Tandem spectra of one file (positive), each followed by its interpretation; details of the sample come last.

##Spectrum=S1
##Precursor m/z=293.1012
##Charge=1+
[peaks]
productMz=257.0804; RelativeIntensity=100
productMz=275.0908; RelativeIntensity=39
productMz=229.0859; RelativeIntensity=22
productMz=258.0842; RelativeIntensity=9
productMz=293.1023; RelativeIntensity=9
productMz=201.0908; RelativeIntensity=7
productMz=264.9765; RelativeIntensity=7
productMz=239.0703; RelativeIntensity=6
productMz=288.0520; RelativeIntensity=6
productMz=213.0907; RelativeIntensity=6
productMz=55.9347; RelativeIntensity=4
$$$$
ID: [M+H]+ of C15H16O6. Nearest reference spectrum Altenuene, COc1cc(O)c2c(c1)C1=CC(O)C(O)CC1(C)OC2=O; the fit is partial, so an isomer is as likely. Belongs to Organoheterocyclic compounds > Benzopyrans. tR 93 s.
Peaks: 201.0908 C13H13O2+; 213.0907 C14H13O2+; 229.0859 C14H13O3+; 239.0703 C15H11O3+; 257.0804 C15H13O4+; 275.0908 C15H15O5+; 293.1023 precursor

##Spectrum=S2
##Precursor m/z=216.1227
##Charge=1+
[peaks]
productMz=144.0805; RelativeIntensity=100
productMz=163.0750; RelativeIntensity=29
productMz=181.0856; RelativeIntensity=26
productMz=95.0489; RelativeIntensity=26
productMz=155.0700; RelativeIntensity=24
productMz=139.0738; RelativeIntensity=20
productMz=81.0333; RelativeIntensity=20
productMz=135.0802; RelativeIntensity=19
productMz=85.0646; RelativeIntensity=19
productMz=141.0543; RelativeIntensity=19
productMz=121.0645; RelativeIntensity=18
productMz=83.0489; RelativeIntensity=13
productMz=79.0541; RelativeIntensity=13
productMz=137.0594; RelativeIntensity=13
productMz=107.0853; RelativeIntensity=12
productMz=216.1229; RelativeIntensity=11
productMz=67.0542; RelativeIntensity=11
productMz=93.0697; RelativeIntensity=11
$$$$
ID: Composition C10H18NO4+; not identified further. Estimated probability 1.00. tR 94 s.
Peaks: 67.0542 C5H7+; 79.0541 C6H7+; 81.0333 C5H5O+; 83.0489 C5H7O+; 85.0646 C5H9O+; 93.0697 C7H9+; 95.0489 C6H7O+; 107.0853 C8H11+; 121.0645 C8H9O+; 135.0802 C9H11O+; 137.0594 C8H9O2+; 141.0543 C7H9O3+; 155.0700 C8H11O3+; 163.0750 C10H11O2+; 181.0856 C10H13O3+; 216.1229 precursor

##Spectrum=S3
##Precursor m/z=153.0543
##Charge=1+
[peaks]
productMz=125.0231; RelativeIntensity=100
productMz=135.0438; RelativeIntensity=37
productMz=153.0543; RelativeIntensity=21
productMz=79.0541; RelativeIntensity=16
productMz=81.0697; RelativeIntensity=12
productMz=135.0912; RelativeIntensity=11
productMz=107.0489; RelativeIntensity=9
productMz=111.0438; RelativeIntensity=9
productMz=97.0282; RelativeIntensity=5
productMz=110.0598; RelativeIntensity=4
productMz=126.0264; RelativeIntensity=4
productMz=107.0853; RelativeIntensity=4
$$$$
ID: Composition C8H9O3+; not identified further. Estimated probability 1.00. tR 95 s.
Peaks: 79.0541 C6H7+; 81.0697 C6H9+; 97.0282 C5H5O2+; 107.0489 C7H7O+; 111.0438 C6H7O2+; 125.0231 C6H5O3+; 135.0438 C8H7O2+; 153.0543 precursor

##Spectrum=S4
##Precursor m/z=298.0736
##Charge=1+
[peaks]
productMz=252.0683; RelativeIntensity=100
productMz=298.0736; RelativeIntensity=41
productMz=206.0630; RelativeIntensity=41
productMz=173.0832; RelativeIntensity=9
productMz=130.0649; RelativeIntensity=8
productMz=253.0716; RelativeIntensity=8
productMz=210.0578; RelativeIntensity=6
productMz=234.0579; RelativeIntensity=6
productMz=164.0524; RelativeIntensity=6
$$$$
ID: Composition C13H16NO5S+; not identified further. Estimated probability 0.98. tR 96 s.
Peaks: 130.0649 C9H8N+; 164.0524 C9H10NS+; 206.0630 C11H12NOS+; 210.0578 C10H12NO2S+; 234.0579 C12H12NO2S+; 252.0683 C12H14NO3S+; 298.0736 precursor

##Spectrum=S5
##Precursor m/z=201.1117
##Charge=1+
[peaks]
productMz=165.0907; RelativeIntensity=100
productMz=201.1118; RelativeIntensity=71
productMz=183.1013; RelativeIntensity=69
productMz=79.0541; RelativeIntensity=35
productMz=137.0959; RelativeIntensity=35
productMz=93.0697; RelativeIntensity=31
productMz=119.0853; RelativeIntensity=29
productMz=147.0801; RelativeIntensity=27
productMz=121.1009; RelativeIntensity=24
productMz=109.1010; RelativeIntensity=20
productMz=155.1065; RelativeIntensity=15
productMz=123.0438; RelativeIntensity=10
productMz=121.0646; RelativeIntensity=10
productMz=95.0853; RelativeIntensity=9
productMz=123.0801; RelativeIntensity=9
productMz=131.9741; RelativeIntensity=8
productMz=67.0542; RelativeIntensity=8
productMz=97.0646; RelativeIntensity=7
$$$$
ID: Composition C10H17O4+; not identified further. Estimated probability 1.00. tR 96 s.
Peaks: 67.0542 C5H7+; 79.0541 C6H7+; 93.0697 C7H9+; 95.0853 C7H11+; 97.0646 C6H9O+; 109.1010 C8H13+; 119.0853 C9H11+; 121.0646 C8H9O+; 121.1009 C9H13+; 123.0438 C7H7O2+; 123.0801 C8H11O+; 137.0959 C9H13O+; 147.0801 C10H11O+; 155.1065 C9H15O2+; 165.0907 C10H13O2+; 183.1013 C10H15O3+; 201.1118 precursor

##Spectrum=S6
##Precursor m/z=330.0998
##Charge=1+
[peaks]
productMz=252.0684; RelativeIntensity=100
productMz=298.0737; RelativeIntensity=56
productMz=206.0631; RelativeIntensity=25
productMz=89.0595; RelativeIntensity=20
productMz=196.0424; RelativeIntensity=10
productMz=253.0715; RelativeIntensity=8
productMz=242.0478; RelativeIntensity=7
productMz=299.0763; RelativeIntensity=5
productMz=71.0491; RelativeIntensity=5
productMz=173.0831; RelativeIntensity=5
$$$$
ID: Likely formula C14H19NO6S ([M+H]+, ion C14H20NO6S+). Estimated probability 0.97. tR 96 s.
Peaks: 71.0491 C4H7O+; 89.0595 C4H9O2+; 196.0424 C9H10NO2S+; 206.0631 C11H12NOS+; 242.0478 C10H12NO4S+; 252.0684 C12H14NO3S+; 298.0737 C13H16NO5S+

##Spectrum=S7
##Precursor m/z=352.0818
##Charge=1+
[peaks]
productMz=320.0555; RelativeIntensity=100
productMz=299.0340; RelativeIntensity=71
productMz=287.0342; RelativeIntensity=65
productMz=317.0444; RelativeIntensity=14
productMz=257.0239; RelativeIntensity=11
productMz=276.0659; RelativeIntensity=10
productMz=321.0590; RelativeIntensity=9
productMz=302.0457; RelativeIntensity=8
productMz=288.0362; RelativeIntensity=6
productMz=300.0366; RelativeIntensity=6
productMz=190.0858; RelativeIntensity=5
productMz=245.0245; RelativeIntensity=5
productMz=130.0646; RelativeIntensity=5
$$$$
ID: Likely formula C14H19NO6S ([M+Na]+, ion C14H19NNaO6S+). Another ion of the same compound would help confirm this. Estimated probability 0.91. tR 97 s.
Peaks: 130.0646 C9H8N+; 190.0858 C11H12NO2+; 245.0245 C11H10NaO3S+; 276.0659 C12H15NNaO3S+; 320.0555 C13H15NNaO5S+

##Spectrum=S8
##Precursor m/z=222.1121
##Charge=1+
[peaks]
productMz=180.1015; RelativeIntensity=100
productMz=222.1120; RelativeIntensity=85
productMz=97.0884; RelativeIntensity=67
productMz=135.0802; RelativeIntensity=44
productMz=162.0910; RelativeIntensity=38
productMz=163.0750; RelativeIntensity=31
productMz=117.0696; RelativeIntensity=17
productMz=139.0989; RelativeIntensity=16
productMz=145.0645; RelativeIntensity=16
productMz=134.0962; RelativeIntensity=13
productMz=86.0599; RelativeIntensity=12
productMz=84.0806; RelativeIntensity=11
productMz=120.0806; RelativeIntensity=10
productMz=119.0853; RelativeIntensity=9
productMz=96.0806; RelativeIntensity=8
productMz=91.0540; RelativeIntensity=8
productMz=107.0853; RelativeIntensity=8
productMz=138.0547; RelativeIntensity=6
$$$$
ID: Composition C12H16NO3+; not identified further. Estimated probability 1.00. tR 98 s.
Peaks: 84.0806 C5H10N+; 86.0599 C4H8NO+; 91.0540 C7H7+; 96.0806 C6H10N+; 107.0853 C8H11+; 117.0696 C9H9+; 119.0853 C9H11+; 120.0806 C8H10N+; 134.0962 C9H12N+; 135.0802 C9H11O+; 138.0547 C7H8NO2+; 145.0645 C10H9O+; 162.0910 C10H12NO+; 163.0750 C10H11O2+; 180.1015 C10H14NO2+; 222.1120 precursor

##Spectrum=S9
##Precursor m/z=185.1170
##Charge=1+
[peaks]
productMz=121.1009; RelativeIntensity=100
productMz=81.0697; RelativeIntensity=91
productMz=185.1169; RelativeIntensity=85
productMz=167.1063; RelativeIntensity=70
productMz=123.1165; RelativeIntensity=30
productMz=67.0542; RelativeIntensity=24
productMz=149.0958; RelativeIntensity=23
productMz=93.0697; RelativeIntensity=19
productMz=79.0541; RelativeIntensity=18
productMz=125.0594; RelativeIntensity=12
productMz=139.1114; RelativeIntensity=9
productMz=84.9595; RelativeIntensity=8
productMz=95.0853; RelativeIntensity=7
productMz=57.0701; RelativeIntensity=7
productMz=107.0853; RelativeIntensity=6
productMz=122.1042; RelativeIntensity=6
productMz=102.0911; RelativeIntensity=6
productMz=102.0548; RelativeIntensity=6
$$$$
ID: Likely formula C10H16O3 ([M+H]+, ion C10H17O3+). Estimated probability 0.94. tR 99 s.
Peaks: 57.0701 C4H9+; 67.0542 C5H7+; 79.0541 C6H7+; 81.0697 C6H9+; 93.0697 C7H9+; 95.0853 C7H11+; 107.0853 C8H11+; 121.1009 C9H13+; 123.1165 C9H15+; 125.0594 C7H9O2+; 139.1114 C9H15O+; 149.0958 C10H13O+; 167.1063 C10H15O2+; 185.1169 precursor

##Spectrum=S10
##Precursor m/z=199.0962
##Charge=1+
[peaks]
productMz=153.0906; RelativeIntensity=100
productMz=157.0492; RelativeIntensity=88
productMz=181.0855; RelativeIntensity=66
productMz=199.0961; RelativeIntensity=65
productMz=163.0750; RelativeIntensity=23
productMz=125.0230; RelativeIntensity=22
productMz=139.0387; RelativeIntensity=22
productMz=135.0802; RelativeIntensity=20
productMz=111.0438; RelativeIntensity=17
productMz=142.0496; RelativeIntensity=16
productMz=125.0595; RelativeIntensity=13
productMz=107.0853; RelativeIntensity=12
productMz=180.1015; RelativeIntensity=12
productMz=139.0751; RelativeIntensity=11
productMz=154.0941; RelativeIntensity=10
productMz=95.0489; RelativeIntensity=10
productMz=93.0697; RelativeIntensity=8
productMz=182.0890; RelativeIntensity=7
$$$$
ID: Likely formula C10H14O4 ([M+H]+, ion C10H15O4+). Estimated probability 0.98. tR 99 s.
Peaks: 93.0697 C7H9+; 95.0489 C6H7O+; 107.0853 C8H11+; 111.0438 C6H7O2+; 125.0230 C6H5O3+; 125.0595 C7H9O2+; 135.0802 C9H11O+; 139.0387 C7H7O3+; 139.0751 C8H11O2+; 153.0906 C9H13O2+; 157.0492 C7H9O4+; 163.0750 C10H11O2+; 181.0855 C10H13O3+; 199.0961 precursor

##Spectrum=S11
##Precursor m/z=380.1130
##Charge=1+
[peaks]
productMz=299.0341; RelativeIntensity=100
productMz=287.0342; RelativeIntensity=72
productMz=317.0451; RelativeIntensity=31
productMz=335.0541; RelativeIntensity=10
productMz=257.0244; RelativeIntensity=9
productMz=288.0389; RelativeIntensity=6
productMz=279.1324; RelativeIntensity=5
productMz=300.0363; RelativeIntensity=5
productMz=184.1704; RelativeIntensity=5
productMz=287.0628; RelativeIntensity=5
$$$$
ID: Unknown. tR 99 s.

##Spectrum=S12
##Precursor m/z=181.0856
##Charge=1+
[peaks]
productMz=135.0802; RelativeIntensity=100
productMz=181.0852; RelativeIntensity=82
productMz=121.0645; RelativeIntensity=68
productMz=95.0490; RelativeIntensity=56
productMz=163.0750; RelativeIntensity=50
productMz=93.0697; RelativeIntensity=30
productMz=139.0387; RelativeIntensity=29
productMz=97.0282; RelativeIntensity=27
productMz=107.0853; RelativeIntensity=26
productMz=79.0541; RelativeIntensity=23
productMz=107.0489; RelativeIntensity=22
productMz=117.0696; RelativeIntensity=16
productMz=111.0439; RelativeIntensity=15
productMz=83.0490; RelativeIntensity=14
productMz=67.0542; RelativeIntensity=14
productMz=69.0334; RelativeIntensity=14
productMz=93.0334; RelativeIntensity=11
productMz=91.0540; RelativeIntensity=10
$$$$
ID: Composition C10H13O3+; not identified further. Estimated probability 1.00. tR 101 s.
Peaks: 67.0542 C5H7+; 69.0334 C4H5O+; 79.0541 C6H7+; 83.0490 C5H7O+; 91.0540 C7H7+; 93.0334 C6H5O+; 93.0697 C7H9+; 95.0490 C6H7O+; 97.0282 C5H5O2+; 107.0489 C7H7O+; 107.0853 C8H11+; 111.0439 C6H7O2+; 117.0696 C9H9+; 121.0645 C8H9O+; 135.0802 C9H11O+; 139.0387 C7H7O3+; 163.0750 C10H11O2+; 181.0852 precursor

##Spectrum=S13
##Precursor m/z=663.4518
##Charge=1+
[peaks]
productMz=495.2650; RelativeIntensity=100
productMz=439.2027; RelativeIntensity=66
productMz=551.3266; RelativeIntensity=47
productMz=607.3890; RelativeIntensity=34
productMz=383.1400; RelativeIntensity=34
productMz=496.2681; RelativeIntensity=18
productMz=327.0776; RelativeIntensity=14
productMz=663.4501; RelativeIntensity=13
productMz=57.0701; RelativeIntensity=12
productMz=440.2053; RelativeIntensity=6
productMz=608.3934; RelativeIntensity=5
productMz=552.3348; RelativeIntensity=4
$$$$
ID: [M+H]+, C42H63O4P, CC(C)(C)c1cc(C(C)(C)C)ccc1OP(=O)(Oc1ccc(C(C)(C)C)cc1C(C)(C)C)Oc1ccc(C(C)(C)C)cc1C(C)(C)C, Tris(2,4-di-tert-butylphenyl)phosphate [level 2]. Compound class: Organic phosphoric acids and derivatives. tR 103 s.
Peaks: 327.0776 C18H16O4P+; 383.1400 C22H24O4P+; 439.2027 C26H32O4P+; 495.2650 C30H40O4P+; 551.3266 C34H48O4P+; 607.3890 C38H56O4P+; 663.4501 precursor

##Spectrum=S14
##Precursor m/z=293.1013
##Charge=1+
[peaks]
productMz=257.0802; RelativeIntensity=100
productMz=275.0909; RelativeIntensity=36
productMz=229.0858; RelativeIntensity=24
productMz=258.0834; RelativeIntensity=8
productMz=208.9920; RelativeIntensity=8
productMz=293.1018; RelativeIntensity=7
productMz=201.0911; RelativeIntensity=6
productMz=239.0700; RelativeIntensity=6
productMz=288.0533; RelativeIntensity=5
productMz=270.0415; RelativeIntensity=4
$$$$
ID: Level 3: C15H16O6 | [M+H]+ | Altenuene or isomer | COc1cc(O)c2c(c1)C1=CC(O)C(O)CC1(C)OC2=O. Belongs to Organoheterocyclic compounds > Benzopyrans. tR 104 s.
Peaks: 229.0858 C14H13O3+; 239.0700 C15H11O3+; 257.0802 C15H13O4+; 275.0909 C15H15O5+; 293.1018 precursor

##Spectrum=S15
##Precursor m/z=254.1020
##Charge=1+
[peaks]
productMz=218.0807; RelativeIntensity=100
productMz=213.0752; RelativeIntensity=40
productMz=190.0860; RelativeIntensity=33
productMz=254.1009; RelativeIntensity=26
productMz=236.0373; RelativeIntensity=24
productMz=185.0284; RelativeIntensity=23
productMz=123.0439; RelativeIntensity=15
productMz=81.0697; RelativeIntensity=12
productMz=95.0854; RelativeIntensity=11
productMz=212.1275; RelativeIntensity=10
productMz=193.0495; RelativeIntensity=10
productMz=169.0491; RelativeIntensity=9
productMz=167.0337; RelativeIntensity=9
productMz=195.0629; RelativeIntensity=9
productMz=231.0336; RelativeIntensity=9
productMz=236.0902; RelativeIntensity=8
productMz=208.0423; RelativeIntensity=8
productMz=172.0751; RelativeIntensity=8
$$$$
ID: Composition C12H16NO5+; not identified further. Estimated probability 0.98. tR 105 s.
Peaks: 81.0697 C6H9+; 95.0854 C7H11+; 123.0439 C7H7O2+; 167.0337 C8H7O4+; 169.0491 C8H9O4+; 172.0751 C11H10NO+; 190.0860 C11H12NO2+; 193.0495 C10H9O4+; 213.0752 C10H13O5+; 218.0807 C12H12NO3+; 254.1009 precursor

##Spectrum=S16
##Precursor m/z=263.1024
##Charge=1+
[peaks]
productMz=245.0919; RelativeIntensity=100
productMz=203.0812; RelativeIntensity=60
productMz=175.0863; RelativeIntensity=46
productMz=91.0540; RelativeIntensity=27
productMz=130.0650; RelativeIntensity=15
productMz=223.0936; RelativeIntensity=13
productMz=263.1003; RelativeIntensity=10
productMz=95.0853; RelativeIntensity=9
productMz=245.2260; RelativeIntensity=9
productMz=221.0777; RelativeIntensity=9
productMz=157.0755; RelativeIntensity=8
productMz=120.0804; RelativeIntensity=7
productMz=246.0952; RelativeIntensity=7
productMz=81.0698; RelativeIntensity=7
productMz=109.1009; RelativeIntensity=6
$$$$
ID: Likely formula C13H14N2O4 ([M+H]+, ion C13H15N2O4+). Likely class: Carboxylic acids and derivatives. Estimated probability 0.98. tR 106 s.
Possible structures for C13H14N2O4 [M+H]+ (probability): 0.46 O=C(O)CC1NC(=O)C(Cc2ccccc2)NC1=O; 0.54 not listed
Peaks: 81.0698 C6H9+; 91.0540 C7H7+; 95.0853 C7H11+; 120.0804 C8H10N+; 130.0650 C9H8N+; 157.0755 C10H9N2+; 175.0863 C10H11N2O+; 203.0812 C11H11N2O2+; 245.0919 C13H13N2O3+; 263.1003 precursor

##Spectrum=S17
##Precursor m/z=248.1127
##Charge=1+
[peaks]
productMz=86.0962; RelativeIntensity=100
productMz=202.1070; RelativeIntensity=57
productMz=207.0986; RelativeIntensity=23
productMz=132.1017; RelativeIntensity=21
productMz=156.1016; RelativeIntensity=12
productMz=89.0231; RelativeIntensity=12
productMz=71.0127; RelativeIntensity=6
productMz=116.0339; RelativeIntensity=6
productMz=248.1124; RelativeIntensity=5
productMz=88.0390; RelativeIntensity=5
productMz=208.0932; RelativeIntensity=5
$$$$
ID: Level 3: related to the [M+H]+ ion of 2-(3-carboxypropanoylamino)-3-methylpentanoic acid, CCC(C)C(NC(=O)CCC(=O)O)C(=O)O, with +O (+15.9949 Da). Ion C10H18NO6+, neutral C10H17NO6. The formula is firmer than the structure. tR 106 s.
Peaks: 71.0127 C3H3O2+; 86.0962 C5H12N+; 88.0390 C3H6NO2+; 89.0231 C3H5O3+; 116.0339 C4H6NO3+; 132.1017 C6H14NO2+; 202.1070 C9H16NO4+; 248.1124 precursor

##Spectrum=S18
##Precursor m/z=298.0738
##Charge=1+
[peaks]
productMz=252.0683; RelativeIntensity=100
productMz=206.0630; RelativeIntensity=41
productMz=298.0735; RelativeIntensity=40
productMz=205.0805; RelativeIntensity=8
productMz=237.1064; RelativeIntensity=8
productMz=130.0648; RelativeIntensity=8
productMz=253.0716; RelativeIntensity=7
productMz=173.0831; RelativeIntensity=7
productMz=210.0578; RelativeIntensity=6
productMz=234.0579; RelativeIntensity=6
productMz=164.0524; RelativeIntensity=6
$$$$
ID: Likely formula C13H15NO5S ([M+H]+, ion C13H16NO5S+). Estimated probability 0.91. tR 106 s.
Peaks: 130.0648 C9H8N+; 164.0524 C9H10NS+; 206.0630 C11H12NOS+; 210.0578 C10H12NO2S+; 234.0579 C12H12NO2S+; 252.0683 C12H14NO3S+; 298.0735 precursor

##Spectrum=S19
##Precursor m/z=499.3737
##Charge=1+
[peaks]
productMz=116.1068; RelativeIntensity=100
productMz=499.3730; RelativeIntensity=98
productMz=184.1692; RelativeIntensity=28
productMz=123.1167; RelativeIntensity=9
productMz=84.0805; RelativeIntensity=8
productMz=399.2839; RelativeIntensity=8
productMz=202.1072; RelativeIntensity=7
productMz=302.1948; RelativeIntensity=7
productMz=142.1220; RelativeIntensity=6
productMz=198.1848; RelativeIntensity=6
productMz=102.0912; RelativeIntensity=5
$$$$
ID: Likely formula C27H50N2O6 ([M+H]+, ion C27H51N2O6+). Estimated probability 0.94. tR 106 s.
Peaks: 84.0805 C5H10N+; 102.0912 C5H12NO+; 116.1068 C6H14NO+; 123.1167 C9H15+; 142.1220 C8H16NO+; 184.1692 C11H22NO+; 198.1848 C12H24NO+; 202.1072 C9H16NO4+; 302.1948 C15H28NO5+; 399.2839 C21H39N2O5+; 499.3730 precursor

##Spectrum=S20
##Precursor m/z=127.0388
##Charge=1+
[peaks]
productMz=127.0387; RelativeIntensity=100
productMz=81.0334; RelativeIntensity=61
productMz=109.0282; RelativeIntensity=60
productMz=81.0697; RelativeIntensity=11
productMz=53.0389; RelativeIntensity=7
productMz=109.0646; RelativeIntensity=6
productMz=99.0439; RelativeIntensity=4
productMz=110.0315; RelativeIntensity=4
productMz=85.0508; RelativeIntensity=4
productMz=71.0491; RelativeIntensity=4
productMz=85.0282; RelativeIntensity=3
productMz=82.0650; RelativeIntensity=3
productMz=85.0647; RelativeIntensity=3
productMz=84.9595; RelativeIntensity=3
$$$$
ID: Composition C6H7O3+; not identified further. Estimated probability 1.00. tR 107 s.
Peaks: 53.0389 C4H5+; 71.0491 C4H7O+; 81.0334 C5H5O+; 85.0282 C4H5O2+; 99.0439 C5H7O2+; 109.0282 C6H5O2+; 127.0387 precursor

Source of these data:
Species: Alternaria
Instrument: Q Exactive
Sample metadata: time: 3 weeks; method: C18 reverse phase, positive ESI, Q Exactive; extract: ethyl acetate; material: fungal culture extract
Project: Chemical and Genetic Fungal Diversity
